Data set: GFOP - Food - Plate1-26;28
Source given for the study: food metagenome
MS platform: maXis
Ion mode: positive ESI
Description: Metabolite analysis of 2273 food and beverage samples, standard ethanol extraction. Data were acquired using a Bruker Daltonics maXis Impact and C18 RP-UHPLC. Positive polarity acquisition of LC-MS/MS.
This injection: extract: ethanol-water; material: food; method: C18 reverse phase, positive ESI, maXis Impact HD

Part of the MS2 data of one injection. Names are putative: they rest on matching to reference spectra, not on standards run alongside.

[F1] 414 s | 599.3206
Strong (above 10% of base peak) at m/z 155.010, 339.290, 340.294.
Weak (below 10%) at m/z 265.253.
Likely formula C27H51O12P ([M+H]+, ion C27H52O12P+). Class: Glycerophospholipids.
Peak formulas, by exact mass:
  155.010 C3H8O5P+
  339.290 C21H39O3+

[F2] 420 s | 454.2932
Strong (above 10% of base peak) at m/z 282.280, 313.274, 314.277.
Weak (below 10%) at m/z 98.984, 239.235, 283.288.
Fragments are those of a lysophosphatidylethanolamine. Mass fits LPE 16:0, C21H44NO7P, as [M+H]+.
Peak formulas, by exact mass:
  98.984 H4O4P+
  239.235 C16H31O+
  313.274 C19H37O3+

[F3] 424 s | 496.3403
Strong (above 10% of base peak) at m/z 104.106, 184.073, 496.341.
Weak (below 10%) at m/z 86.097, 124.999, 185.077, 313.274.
LPC 16:0, C24H50NO7P, [M+H]+; lysophosphatidylcholine by its class-specific fragments. The spectrum gives chain length, not branching or attachment site.
Peak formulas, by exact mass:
  86.097 C5H12N+
  104.106 C5H14NO+
  124.999 C2H6O4P+
  184.073 C5H15NO4P+
  313.274 C19H37O3+
  496.341 C24H51NO7P+ precursor

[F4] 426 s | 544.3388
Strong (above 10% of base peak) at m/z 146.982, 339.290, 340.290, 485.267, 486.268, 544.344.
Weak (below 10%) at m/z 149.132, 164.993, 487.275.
Likely formula C26H52NO7P ([M+Na]+, ion C26H52NNaO7P+).
Peak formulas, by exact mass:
  146.982 C2H5NaO4P+
  149.132 C11H17+

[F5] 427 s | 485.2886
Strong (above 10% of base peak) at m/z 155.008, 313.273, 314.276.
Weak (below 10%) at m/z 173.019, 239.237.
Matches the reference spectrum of LPG 16:0: C22H45O9P, ion [M+H]+.
Peak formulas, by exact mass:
  239.237 C16H31O+
  313.273 C19H37O3+

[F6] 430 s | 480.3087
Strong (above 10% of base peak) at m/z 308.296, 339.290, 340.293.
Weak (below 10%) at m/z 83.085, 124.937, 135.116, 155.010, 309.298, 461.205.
lysophosphatidylethanolamine; LPE 18:1; C23H46NO7P; [M+H]+.
Peak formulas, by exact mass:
  83.085 C6H11+
  135.116 C10H15+
  155.010 C3H8O5P+
  339.290 C21H39O3+

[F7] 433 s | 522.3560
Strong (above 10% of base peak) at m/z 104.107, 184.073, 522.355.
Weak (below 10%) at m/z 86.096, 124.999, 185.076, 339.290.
lysophosphatidylcholine; LPC 18:1; C26H52NO7P; [M+H]+.
Peak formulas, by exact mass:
  86.096 C5H12N+
  104.107 C5H14NO+
  124.999 C2H6O4P+
  184.073 C5H15NO4P+
  522.355 C26H53NO7P+ precursor

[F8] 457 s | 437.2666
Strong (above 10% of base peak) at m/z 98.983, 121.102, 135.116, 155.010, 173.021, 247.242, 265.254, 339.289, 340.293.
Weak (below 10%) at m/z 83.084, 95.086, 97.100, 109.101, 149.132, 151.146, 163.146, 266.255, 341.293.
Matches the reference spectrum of LPA 18:1: C21H41O7P, ion [M+H]+. Double-bond position and branching are not determined.
Peak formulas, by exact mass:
  95.086 C7H11+
  97.100 C7H13+
  98.983 H4O4P+
  109.101 C8H13+
  135.116 C10H15+
  149.132 C11H17+
  155.010 C3H8O5P+
  173.021 C3H10O6P+
  247.242 C18H31+
  339.289 C21H39O3+ (loss of H3PO4)

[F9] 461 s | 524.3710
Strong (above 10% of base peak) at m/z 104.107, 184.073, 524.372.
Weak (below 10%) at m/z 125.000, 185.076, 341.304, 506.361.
[M+H]+ of LPC 18:0, C26H54NO7P (rule-based lipid annotation).
Peak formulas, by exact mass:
  104.107 C5H14NO+
  125.000 C2H6O4P+
  184.073 C5H15NO4P+
  341.304 C21H41O3+
  506.361 C26H53NO6P+ (loss of H2O)
  524.372 C26H55NO7P+ precursor

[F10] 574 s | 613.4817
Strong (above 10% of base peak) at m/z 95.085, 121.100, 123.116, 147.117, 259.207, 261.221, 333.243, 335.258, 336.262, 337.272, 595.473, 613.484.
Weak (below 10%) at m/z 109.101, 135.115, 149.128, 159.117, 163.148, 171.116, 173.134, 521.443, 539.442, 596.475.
Likely formula C39H64O5 ([M+H]+, ion C39H65O5+).
Peak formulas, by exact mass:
  95.085 C7H11+
  109.101 C8H13+
  121.100 C9H13+
  123.116 C9H15+
  147.117 C11H15+
  159.117 C12H15+
  163.148 C12H19+
  171.116 C13H15+
  261.221 C18H29O+
  335.258 C21H35O3+
  337.272 C21H37O3+
  539.442 C36H59O3+ (loss of C3H6O2)
  595.473 C39H63O4+ (loss of H2O)
  596.475 C39H64O4+•
  613.484 C39H65O5+ precursor

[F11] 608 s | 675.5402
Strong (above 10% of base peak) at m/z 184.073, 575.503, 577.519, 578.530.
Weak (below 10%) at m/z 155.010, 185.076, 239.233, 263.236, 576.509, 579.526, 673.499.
Level 3: SM 32:1;O2 | C37H75N2O6P | [M+H]+.
Peak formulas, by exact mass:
  155.010 C3H8O5P+
  184.073 C5H15NO4P+
  263.236 C18H31O+

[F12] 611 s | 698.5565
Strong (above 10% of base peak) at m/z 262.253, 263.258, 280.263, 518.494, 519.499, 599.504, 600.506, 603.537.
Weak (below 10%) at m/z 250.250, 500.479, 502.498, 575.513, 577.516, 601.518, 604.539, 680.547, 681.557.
Likely formula C40H75NO8 ([M+H]+, ion C40H76NO8+).
Peak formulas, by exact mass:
  262.253 C18H32N+
  280.263 C18H34NO+
  502.498 C34H64NO+
  577.516 C37H69O4+
  599.504 C39H67O4+ (loss of CH9NO4)
  601.518 C39H69O4+ (loss of CH7NO4)
  680.547 C40H74NO7+ (loss of H2O)

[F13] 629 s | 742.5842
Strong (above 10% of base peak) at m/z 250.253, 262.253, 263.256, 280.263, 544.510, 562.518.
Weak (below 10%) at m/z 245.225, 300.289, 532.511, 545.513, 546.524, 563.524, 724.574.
Likely formula C42H79NO9 ([M+H]+, ion C42H80NO9+).
Peak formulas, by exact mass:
  245.225 C18H29+
  250.253 C17H32N+
  262.253 C18H32N+
  280.263 C18H34NO+
  300.289 C18H38NO2+
  546.524 C36H68NO2+
  562.518 C36H68NO3+

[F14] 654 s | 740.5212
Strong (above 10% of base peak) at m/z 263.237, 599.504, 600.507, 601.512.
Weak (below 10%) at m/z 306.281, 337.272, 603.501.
Lipid: PE 36:4 (C41H74NO8P, [M+H]+).
Peak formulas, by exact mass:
  263.237 C18H31O+
  337.272 C21H37O3+
  599.504 C39H67O4+

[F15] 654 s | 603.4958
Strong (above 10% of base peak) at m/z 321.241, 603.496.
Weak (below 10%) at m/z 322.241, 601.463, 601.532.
The ion is C36H68NaO5+. Another ion of the same compound would help confirm this.
Peak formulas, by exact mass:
  321.241 C20H33O3+
  603.496 C36H68NaO5+ precursor

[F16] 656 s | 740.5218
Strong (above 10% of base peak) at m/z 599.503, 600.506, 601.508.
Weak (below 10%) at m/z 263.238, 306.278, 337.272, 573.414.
PE 36:4, C41H74NO8P, [M+H]+; phosphatidylethanolamine by its class-specific fragments. Sum composition; the individual chains are not resolved.
Peak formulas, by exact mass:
  306.278 C20H36NO+
  337.272 C21H37O3+
  599.503 C39H67O4+

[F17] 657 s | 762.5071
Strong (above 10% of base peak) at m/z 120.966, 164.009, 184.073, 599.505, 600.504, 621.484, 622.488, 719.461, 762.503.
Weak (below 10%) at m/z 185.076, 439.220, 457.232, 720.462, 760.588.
The ion is C41H74NNaO8P+.
Peak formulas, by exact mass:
  164.009 C2H8NNaO4P+
  719.461 C39H69NaO8P+ (loss of C2H5N)
  762.503 C41H74NNaO8P+ precursor

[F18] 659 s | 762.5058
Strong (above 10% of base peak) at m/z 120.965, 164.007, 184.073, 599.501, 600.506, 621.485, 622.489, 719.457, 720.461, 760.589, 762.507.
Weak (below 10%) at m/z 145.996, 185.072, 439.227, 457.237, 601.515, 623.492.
Precursor ion composition C43H73NO8P+; no structure assigned.
Peak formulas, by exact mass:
  184.073 C5H15NO4P+
  599.501 C39H67O4+
  601.515 C39H69O4+
  621.485 C41H65O4+
  720.461 C40H67NO8P+ (loss of C3H6)
  762.507 C43H73NO8P+ precursor

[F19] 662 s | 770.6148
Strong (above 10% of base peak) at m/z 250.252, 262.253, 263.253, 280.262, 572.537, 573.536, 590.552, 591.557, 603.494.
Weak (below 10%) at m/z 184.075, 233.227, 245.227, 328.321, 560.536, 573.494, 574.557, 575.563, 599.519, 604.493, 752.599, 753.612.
[M+H]+ of HexCer 38:2;O3, C44H83NO9.
Peak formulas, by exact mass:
  184.075 C12H10NO+
  250.252 C17H32N+
  262.253 C18H32N+
  280.262 C18H34NO+
  328.321 C20H42NO2+
  560.536 C37H70NO2+
  572.537 C38H70NO2+
  573.536 C42H69+
  590.552 C38H72NO3+
  599.519 C36H71O6+
  752.599 C44H82NO8+ (loss of H2O)

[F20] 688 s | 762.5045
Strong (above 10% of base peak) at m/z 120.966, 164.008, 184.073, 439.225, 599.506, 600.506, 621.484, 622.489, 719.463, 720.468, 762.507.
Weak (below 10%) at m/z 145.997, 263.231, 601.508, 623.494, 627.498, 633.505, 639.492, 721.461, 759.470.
The ion is C41H74NNaO8P+.
Peak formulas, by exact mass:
  145.997 C2H6NNaO3P+
  164.008 C2H8NNaO4P+
  439.225 C23H36O6P+
  622.489 C35H70NNaO4P+
  627.498 C40H67O5+
  719.463 C39H69NaO8P+ (loss of C2H5N)
  762.507 C41H74NNaO8P+ precursor

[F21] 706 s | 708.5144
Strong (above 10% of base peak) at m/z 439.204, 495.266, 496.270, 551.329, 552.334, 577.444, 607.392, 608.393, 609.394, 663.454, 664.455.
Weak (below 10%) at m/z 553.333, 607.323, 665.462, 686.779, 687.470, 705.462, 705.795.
No confident match or formula.

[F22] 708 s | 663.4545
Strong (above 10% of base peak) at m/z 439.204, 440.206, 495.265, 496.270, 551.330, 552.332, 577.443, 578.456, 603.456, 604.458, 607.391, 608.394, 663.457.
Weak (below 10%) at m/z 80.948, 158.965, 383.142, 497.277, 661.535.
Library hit: Tris(2,4-di-tert-butylphenyl)phosphate; C42H63O4P; [M+H]+; CC(C)(C)c1ccc(OP(=O)(Oc2ccc(C(C)(C)C)cc2C(C)(C)C)Oc2ccc(C(C)(C)C)cc2C(C)(C)C)c(C(C)(C)C)c1. Co-elutes with F21, which gives this ion as a fragment: possibly formed in the source.
Peak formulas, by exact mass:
  495.265 C30H40O4P+
  497.277 C30H42O4P+
  607.391 C38H56O4P+ (loss of C4H8)
  663.457 C42H64O4P+ precursor

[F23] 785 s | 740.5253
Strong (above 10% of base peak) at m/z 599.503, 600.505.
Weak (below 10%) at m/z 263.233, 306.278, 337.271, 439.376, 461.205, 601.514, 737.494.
Fragments are those of a phosphatidylethanolamine. Mass fits PE 36:4, C41H74NO8P, as [M+H]+.
Peak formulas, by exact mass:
  306.278 C20H36NO+
  337.271 C21H37O3+
  439.376 C27H51O4+
  599.503 C39H67O4+
  601.514 C39H69O4+

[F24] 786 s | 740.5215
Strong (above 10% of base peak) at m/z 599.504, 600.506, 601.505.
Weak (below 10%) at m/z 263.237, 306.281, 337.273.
phosphatidylethanolamine; PE 36:4; C41H74NO8P; [M+H]+. Only the total of carbons and double bonds is known.
Peak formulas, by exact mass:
  263.237 C18H31O+
  337.273 C21H37O3+
  599.504 C39H67O4+

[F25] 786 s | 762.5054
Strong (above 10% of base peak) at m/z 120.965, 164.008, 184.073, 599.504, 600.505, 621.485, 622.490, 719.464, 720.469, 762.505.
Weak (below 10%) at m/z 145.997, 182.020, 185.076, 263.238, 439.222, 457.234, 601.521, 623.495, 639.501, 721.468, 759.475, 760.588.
The ion is C41H74NNaO8P+.
Peak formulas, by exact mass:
  145.997 C2H6NNaO3P+
  164.008 C2H8NNaO4P+
  457.234 C23H38O7P+
  599.504 C39H67O4+
  762.505 C41H74NNaO8P+ precursor
